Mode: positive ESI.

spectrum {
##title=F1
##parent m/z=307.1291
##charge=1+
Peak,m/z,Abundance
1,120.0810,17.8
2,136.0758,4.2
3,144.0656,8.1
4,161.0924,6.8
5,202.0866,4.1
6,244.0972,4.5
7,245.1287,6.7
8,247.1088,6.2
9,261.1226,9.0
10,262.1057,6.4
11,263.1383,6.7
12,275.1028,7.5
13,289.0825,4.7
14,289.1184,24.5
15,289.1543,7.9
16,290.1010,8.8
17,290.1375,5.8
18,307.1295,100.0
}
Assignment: Composition C15H19N2O5+; not identified further. It comes off at 199 s.
Peak assignments: m/z 307.1295 C15H19N2O5+ (precursor); m/z 289.1184 C15H17N2O4+ (loss of H2O); m/z 275.1028 C14H15N2O4+ (loss of CH4O); m/z 247.1088 C13H15N2O3+ (loss of C2H4O2); m/z 245.1287 C14H17N2O2+ (loss of CH2O3); m/z 244.0972 C14H14NO3+ (loss of CH5NO2); m/z 202.0866 C12H12NO2+; m/z 161.0924 C6H13N2O3+; m/z 144.0656 C6H10NO3+; m/z 136.0758 C8H10NO+; m/z 120.0810 C8H10N+

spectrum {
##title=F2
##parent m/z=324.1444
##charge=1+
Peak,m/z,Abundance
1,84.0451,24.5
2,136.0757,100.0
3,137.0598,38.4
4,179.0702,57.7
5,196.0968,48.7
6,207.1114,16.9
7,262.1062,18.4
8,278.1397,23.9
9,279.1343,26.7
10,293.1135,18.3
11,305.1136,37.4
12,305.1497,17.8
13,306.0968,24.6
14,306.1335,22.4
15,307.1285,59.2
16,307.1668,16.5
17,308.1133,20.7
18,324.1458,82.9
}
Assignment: Likely formula C16H21NO6 ([M+H]+, ion C16H22NO6+). It comes off at 205 s.
Peak assignments: m/z 324.1458 C16H22NO6+ (precursor); m/z 308.1133 C15H18NO6+ (loss of CH4); m/z 306.1335 C16H20NO5+ (loss of H2O); m/z 278.1397 C15H20NO4+ (loss of CH2O2); m/z 196.0968 C10H14NO3+; m/z 179.0702 C10H11O3+; m/z 137.0598 C8H9O2+; m/z 136.0757 C8H10NO+; m/z 84.0451 C4H6NO+

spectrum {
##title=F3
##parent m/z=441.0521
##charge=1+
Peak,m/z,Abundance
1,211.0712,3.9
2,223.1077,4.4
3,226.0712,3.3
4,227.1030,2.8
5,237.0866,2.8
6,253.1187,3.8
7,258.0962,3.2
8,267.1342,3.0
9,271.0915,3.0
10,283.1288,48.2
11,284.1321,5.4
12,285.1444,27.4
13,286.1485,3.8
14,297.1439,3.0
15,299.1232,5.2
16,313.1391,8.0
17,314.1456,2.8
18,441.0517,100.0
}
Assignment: Unknown. It comes off at 192 s.

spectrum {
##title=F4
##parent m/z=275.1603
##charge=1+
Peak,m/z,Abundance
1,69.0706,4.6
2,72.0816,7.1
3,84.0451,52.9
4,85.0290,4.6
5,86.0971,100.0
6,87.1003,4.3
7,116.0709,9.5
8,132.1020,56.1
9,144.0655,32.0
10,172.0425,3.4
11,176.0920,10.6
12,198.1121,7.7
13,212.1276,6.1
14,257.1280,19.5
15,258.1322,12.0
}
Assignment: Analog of gamma-Glutamylleucine (CC(C)CC(NC(=O)CCC(N)C(=O)O)C(=O)O); mass difference +14.0157, +CH2. So [M+H]+ of C12H22N2O5. Most simply one more CH2 (methylated form or homolog), position undetermined. The scaffold is a hypothesis. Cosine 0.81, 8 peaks. It comes off at 194 s.
Peak assignments: m/z 198.1121 C10H16NO3+ (loss of C2H7NO2); m/z 144.0655 C6H10NO3+; m/z 132.1020 C6H14NO2+; m/z 116.0709 C5H10NO2+; m/z 86.0971 C5H12N+; m/z 84.0451 C4H6NO+

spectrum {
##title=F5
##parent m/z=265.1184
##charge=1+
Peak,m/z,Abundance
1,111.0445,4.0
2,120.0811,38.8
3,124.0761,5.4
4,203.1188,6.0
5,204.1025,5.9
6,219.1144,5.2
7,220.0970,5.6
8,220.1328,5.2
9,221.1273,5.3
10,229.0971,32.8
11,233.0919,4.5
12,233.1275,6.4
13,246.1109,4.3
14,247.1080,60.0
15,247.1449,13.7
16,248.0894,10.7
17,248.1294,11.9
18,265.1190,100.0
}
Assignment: Composition C13H17N2O4+; not identified further. It comes off at 197 s.
Peak assignments: m/z 265.1190 C13H17N2O4+ (precursor); m/z 247.1080 C13H15N2O3+ (loss of H2O); m/z 233.0919 C12H13N2O3+ (loss of CH4O); m/z 229.0971 C13H13N2O2+ (loss of 2 H2O); m/z 220.0970 C12H14NO3+ (loss of CH3NO); m/z 219.1144 C12H15N2O2+ (loss of CH2O2); m/z 204.1025 C12H14NO2+ (loss of CH3NO2); m/z 203.1188 C12H15N2O+ (loss of CH2O3); m/z 124.0761 C7H10NO+; m/z 120.0811 C8H10N+; m/z 111.0445 C6H7O2+

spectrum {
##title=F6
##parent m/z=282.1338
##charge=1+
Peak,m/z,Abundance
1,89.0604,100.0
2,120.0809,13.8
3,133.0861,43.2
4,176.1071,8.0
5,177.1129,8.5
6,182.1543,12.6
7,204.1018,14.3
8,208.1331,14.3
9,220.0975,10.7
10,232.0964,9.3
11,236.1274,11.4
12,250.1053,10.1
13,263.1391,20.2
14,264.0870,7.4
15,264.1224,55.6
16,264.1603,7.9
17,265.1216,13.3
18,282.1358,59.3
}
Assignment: Likely formula C14H19NO5 ([M+H]+, ion C14H20NO5+). It comes off at 206 s.
Peak assignments: m/z 282.1358 C14H20NO5+ (precursor); m/z 220.0975 C12H14NO3+ (loss of C2H6O2); m/z 208.1331 C12H18NO2+ (loss of C2H2O3); m/z 204.1018 C12H14NO2+ (loss of C2H6O3); m/z 182.1543 C11H20NO+ (loss of C3O4); m/z 177.1129 C8H17O4+; m/z 176.1071 C11H14NO+; m/z 120.0809 C8H10N+; m/z 89.0604 C4H9O2+

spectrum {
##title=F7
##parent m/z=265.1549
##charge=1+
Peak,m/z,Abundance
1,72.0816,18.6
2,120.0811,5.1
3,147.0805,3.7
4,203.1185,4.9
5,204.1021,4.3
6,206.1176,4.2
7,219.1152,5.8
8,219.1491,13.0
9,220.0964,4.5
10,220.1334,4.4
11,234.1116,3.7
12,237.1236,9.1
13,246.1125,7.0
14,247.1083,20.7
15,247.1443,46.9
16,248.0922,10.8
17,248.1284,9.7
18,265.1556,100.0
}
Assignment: Composition C14H21N2O3+; not identified further. It comes off at 206 s.
Structure candidates for C14H20N2O3 [M+H]+, most likely first: 0.05 CC(C)C(NC(=O)CNCc1ccccc1)C(=O)O; 0.04 Phenylalanylvaline, CC(C)C(NC(=O)C(N)Cc1ccccc1)C(=O)O; 0.04 Valylphenylalanine, CC(C)C(N)C(=O)NC(Cc1ccccc1)C(=O)O; 0.87 not listed
Peak assignments: m/z 265.1556 C14H21N2O3+ (precursor); m/z 248.1284 C14H18NO3+ (loss of NH3); m/z 247.1443 C14H19N2O2+ (loss of H2O); m/z 237.1236 C12H17N2O3+ (loss of C2H4); m/z 220.1334 C13H18NO2+ (loss of CH3NO); m/z 219.1491 C13H19N2O+ (loss of CH2O2); m/z 206.1176 C12H16NO2+ (loss of C2H5NO); m/z 204.1021 C12H14NO2+ (loss of C2H7NO); m/z 203.1185 C12H15N2O+ (loss of C2H6O2); m/z 147.0805 C10H11O+; m/z 120.0811 C8H10N+; m/z 72.0816 C4H10N+

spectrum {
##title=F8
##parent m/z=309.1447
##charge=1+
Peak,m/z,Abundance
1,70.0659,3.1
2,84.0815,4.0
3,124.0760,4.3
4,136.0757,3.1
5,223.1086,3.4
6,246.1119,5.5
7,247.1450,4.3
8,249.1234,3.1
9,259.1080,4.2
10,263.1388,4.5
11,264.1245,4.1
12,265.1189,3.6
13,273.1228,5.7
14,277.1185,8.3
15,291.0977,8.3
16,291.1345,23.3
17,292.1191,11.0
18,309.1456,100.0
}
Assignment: Composition C15H21N2O5+; not identified further. It comes off at 188 s.
Peak assignments: m/z 309.1456 C15H21N2O5+ (precursor); m/z 292.1191 C15H18NO5+ (loss of NH3); m/z 291.1345 C15H19N2O4+ (loss of H2O); m/z 277.1185 C14H17N2O4+ (loss of CH4O); m/z 265.1189 C13H17N2O4+ (loss of C2H4O); m/z 264.1245 C14H18NO4+ (loss of CH3NO); m/z 263.1388 C14H19N2O3+ (loss of CH2O2); m/z 259.1080 C14H15N2O3+ (loss of CH6O2); m/z 249.1234 C13H17N2O3+ (loss of C2H4O2); m/z 247.1450 C14H19N2O2+ (loss of CH2O3); m/z 223.1086 C11H15N2O3+ (loss of C4H6O2); m/z 136.0757 C8H10NO+; m/z 124.0760 C7H10NO+; m/z 84.0815 C5H10N+; m/z 70.0659 C4H8N+

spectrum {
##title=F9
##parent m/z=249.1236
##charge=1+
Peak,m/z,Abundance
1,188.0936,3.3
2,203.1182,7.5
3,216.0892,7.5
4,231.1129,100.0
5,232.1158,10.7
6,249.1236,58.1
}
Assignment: Composition C13H17N2O3+; not identified further. It comes off at 205 s.
Peak assignments: m/z 249.1236 C13H17N2O3+ (precursor); m/z 231.1129 C13H15N2O2+ (loss of H2O); m/z 203.1182 C12H15N2O+ (loss of CH2O2)

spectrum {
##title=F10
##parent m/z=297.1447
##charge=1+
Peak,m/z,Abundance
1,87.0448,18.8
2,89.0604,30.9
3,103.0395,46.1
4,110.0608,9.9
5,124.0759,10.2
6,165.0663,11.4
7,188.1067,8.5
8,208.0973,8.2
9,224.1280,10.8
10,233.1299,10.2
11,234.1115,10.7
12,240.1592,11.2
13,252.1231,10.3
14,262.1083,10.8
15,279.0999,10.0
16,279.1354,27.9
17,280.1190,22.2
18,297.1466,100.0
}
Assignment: Likely formula C14H17NO5 ([M+NH4]+, ion C14H21N2O5+). It comes off at 202 s.
Peak assignments: m/z 297.1466 C14H21N2O5+ (precursor); m/z 280.1190 C14H18NO5+ (loss of NH3); m/z 279.1354 C14H19N2O4+ (loss of H2O); m/z 262.1083 C14H16NO4+ (loss of H2O + NH3); m/z 252.1231 C13H18NO4+ (loss of CH3NO); m/z 233.1299 C13H17N2O2+ (loss of CH2O2 + H2O); m/z 224.1280 C12H18NO3+ (loss of C2H3NO2); m/z 208.0973 C11H14NO3+ (loss of C3H7NO2); m/z 188.1067 C12H14NO+; m/z 165.0663 C8H9N2O2+; m/z 124.0759 C7H10NO+; m/z 110.0608 C6H8NO+; m/z 103.0395 C4H7O3+; m/z 89.0604 C4H9O2+; m/z 87.0448 C4H7O2+

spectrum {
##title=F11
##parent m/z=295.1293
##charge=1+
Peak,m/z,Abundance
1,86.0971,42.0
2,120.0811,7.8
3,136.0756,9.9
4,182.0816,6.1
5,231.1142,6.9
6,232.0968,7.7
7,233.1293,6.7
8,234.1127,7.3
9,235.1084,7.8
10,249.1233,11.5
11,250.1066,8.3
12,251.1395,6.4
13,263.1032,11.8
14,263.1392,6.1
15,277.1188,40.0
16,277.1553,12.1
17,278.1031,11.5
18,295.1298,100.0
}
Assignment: Likely formula C14H18N2O5 ([M+H]+, ion C14H19N2O5+). It comes off at 191 s.
Peak assignments: m/z 295.1298 C14H19N2O5+ (precursor); m/z 278.1031 C14H16NO5+ (loss of NH3); m/z 277.1188 C14H17N2O4+ (loss of H2O); m/z 263.1032 C13H15N2O4+ (loss of CH4O); m/z 251.1395 C13H19N2O3+ (loss of CO2); m/z 249.1233 C13H17N2O3+ (loss of CH2O2); m/z 235.1084 C12H15N2O3+ (loss of C2H4O2); m/z 234.1127 C13H16NO3+ (loss of CH3NO2); m/z 233.1293 C13H17N2O2+ (loss of CH2O3); m/z 232.0968 C13H14NO3+ (loss of CH5NO2); m/z 231.1142 C13H15N2O2+ (loss of CH2O2 + H2O); m/z 182.0816 C9H12NO3+; m/z 136.0756 C8H10NO+; m/z 120.0811 C8H10N+; m/z 86.0971 C5H12N+

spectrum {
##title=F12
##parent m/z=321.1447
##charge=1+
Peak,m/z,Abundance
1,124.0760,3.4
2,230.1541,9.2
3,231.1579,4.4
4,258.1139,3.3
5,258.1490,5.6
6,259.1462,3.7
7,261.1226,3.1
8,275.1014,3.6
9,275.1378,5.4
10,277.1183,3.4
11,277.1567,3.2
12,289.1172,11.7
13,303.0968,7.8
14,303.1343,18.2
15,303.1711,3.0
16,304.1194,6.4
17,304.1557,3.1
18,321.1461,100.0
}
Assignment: Composition C16H21N2O5+; not identified further. It comes off at 207 s.
Peak assignments: m/z 321.1461 C16H21N2O5+ (precursor); m/z 304.1194 C16H18NO5+ (loss of NH3); m/z 303.1343 C16H19N2O4+ (loss of H2O); m/z 277.1183 C14H17N2O4+ (loss of C2H4O); m/z 258.1139 C15H16NO3+ (loss of CH5NO2); m/z 230.1541 C15H20NO+ (loss of CHNO4); m/z 124.0760 C7H10NO+

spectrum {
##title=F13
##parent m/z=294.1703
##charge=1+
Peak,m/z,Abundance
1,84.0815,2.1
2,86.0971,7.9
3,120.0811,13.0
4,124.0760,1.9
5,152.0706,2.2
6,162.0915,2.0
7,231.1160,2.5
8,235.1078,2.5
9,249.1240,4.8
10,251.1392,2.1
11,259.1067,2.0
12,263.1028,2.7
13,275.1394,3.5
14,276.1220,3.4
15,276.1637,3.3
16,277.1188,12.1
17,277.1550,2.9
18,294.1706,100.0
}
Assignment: Composition C16H24NO4+; not identified further. It comes off at 187 s.
Peak assignments: m/z 294.1706 C16H24NO4+ (precursor); m/z 162.0915 C10H12NO+; m/z 152.0706 C8H10NO2+; m/z 124.0760 C7H10NO+; m/z 120.0811 C8H10N+; m/z 86.0971 C5H12N+; m/z 84.0815 C5H10N+

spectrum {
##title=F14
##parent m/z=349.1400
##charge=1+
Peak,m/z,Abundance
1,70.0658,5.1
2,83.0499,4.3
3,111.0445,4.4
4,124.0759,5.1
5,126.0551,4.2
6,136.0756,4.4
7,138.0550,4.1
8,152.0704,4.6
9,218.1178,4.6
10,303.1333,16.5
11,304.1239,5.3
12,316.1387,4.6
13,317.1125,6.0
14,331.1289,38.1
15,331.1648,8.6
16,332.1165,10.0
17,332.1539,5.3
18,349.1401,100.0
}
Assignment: Composition C17H21N2O6+; not identified further. It comes off at 190 s.
Peak assignments: m/z 349.1401 C17H21N2O6+ (precursor); m/z 331.1289 C17H19N2O5+ (loss of H2O); m/z 218.1178 C13H16NO2+; m/z 152.0704 C8H10NO2+; m/z 138.0550 C7H8NO2+; m/z 136.0756 C8H10NO+; m/z 126.0551 C6H8NO2+; m/z 124.0759 C7H10NO+; m/z 111.0445 C6H7O2+; m/z 83.0499 C5H7O+; m/z 70.0658 C4H8N+

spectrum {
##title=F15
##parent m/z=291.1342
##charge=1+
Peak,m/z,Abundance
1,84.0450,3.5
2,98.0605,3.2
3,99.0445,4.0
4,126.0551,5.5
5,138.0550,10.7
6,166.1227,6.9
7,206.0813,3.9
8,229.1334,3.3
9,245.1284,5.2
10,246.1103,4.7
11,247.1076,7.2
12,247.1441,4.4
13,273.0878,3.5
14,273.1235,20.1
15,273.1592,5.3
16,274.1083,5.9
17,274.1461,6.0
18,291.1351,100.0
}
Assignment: Composition C15H19N2O4+; not identified further. It comes off at 183 s.
Peak assignments: m/z 291.1351 C15H19N2O4+ (precursor); m/z 274.1083 C15H16NO4+ (loss of NH3); m/z 273.1235 C15H17N2O3+ (loss of H2O); m/z 247.1441 C14H19N2O2+ (loss of CO2); m/z 247.1076 C13H15N2O3+ (loss of C2H4O); m/z 245.1284 C14H17N2O2+ (loss of CH2O2); m/z 229.1334 C14H17N2O+ (loss of CH2O3); m/z 206.0813 C11H12NO3+ (loss of C4H7NO); m/z 166.1227 C10H16NO+; m/z 138.0550 C7H8NO2+; m/z 126.0551 C6H8NO2+; m/z 99.0445 C5H7O2+; m/z 98.0605 C5H8NO+; m/z 84.0450 C4H6NO+

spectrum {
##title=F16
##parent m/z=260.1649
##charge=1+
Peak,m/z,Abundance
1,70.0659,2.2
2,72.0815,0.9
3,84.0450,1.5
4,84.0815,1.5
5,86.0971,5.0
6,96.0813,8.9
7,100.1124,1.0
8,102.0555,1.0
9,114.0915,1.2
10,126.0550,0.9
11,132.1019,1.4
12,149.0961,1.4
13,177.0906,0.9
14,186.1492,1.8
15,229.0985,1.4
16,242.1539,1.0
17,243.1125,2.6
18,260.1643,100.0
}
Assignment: Composition C16H22NO2+; not identified further. It comes off at 203 s.
Peak assignments: m/z 260.1643 C16H22NO2+ (precursor); m/z 242.1539 C16H20NO+ (loss of H2O); m/z 177.0906 C11H13O2+ (loss of C5H9N); m/z 149.0961 C10H13O+; m/z 132.1019 C6H14NO2+; m/z 126.0550 C6H8NO2+; m/z 114.0915 C6H12NO+; m/z 102.0555 C4H8NO2+; m/z 100.1124 C6H14N+; m/z 96.0813 C6H10N+; m/z 86.0971 C5H12N+; m/z 84.0815 C5H10N+; m/z 84.0450 C4H6NO+; m/z 72.0815 C4H10N+; m/z 70.0659 C4H8N+

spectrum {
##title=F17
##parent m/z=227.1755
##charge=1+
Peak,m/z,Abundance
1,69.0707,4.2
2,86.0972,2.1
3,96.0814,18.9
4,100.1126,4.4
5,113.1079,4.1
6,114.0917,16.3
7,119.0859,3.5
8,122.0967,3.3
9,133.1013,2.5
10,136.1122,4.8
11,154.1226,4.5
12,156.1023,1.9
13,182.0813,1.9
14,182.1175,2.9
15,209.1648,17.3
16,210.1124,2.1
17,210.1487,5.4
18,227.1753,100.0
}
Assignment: Composition C12H23N2O2+; not identified further. It comes off at 207 s.
Peak assignments: m/z 227.1753 C12H23N2O2+ (precursor); m/z 210.1487 C12H20NO2+ (loss of NH3); m/z 209.1648 C12H21N2O+ (loss of H2O); m/z 182.1175 C10H16NO2+ (loss of C2H7N); m/z 156.1023 C8H14NO2+ (loss of C4H9N); m/z 154.1226 C9H16NO+ (loss of C3H7NO); m/z 136.1122 C9H14N+ (loss of C3H9NO2); m/z 122.0967 C8H12N+; m/z 119.0859 C9H11+; m/z 114.0917 C6H12NO+; m/z 113.1079 C6H13N2+; m/z 100.1126 C6H14N+; m/z 96.0814 C6H10N+; m/z 86.0972 C5H12N+; m/z 69.0707 C5H9+

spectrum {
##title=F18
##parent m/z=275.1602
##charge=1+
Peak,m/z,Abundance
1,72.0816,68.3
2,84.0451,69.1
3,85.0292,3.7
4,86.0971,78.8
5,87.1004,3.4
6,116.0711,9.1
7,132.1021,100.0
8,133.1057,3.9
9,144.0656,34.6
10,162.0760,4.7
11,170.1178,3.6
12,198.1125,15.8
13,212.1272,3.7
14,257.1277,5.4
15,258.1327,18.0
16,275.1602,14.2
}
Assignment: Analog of gamma-Glutamylleucine (CC(C)CC(NC(=O)CCC(N)C(=O)O)C(=O)O); mass difference +14.0157, +CH2. Ion C12H23N2O5+, neutral C12H22N2O5. Suggests one more CH2 (methylated form or homolog). The scaffold is a hypothesis. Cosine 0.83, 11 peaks. It comes off at 205 s.
Peak assignments: m/z 275.1602 C12H23N2O5+ (precursor); m/z 198.1125 C10H16NO3+ (loss of C2H7NO2); m/z 170.1178 C9H16NO2+; m/z 144.0656 C6H10NO3+; m/z 132.1021 C6H14NO2+; m/z 116.0711 C5H10NO2+; m/z 86.0971 C5H12N+; m/z 84.0451 C4H6NO+

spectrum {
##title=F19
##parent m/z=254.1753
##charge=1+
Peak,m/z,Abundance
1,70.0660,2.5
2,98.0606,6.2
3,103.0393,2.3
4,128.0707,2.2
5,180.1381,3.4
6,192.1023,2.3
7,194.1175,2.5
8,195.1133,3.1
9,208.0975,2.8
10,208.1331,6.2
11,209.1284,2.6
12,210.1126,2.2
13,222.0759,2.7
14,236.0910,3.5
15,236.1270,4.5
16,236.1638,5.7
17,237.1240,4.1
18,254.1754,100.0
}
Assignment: Composition C14H24NO3+; not identified further. It comes off at 191 s.
Peak assignments: m/z 254.1754 C14H24NO3+ (precursor); m/z 210.1126 C11H16NO3+ (loss of C3H8); m/z 208.1331 C12H18NO2+ (loss of C2H6O); m/z 194.1175 C11H16NO2+ (loss of C3H8O); m/z 192.1023 C11H14NO2+ (loss of C3H10O); m/z 180.1381 C11H18NO+ (loss of C3H6O2); m/z 128.0707 C6H10NO2+; m/z 103.0393 C4H7O3+; m/z 98.0606 C5H8NO+; m/z 70.0660 C4H8N+

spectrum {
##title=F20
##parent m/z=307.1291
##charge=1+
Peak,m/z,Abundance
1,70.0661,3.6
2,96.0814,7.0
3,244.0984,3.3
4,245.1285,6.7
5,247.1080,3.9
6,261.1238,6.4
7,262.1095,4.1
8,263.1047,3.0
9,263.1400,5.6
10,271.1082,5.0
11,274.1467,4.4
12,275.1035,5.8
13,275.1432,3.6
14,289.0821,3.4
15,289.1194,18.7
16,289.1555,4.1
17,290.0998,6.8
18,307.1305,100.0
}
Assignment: Composition C15H19N2O5+; not identified further. It comes off at 188 s.
Peak assignments: m/z 307.1305 C15H19N2O5+ (precursor); m/z 289.1194 C15H17N2O4+ (loss of H2O); m/z 275.1035 C14H15N2O4+ (loss of CH4O); m/z 271.1082 C15H15N2O3+ (loss of 2 H2O); m/z 263.1400 C14H19N2O3+ (loss of CO2); m/z 261.1238 C14H17N2O3+ (loss of CH2O2); m/z 247.1080 C13H15N2O3+ (loss of C2H4O2); m/z 245.1285 C14H17N2O2+ (loss of CH2O3); m/z 244.0984 C14H14NO3+ (loss of CH5NO2); m/z 96.0814 C6H10N+; m/z 70.0661 C4H8N+

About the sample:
Listed for the study as a whole: Synechococcus, environmental samples
Instrument: Q Exactive
Method: Pos mode, MS2
Study: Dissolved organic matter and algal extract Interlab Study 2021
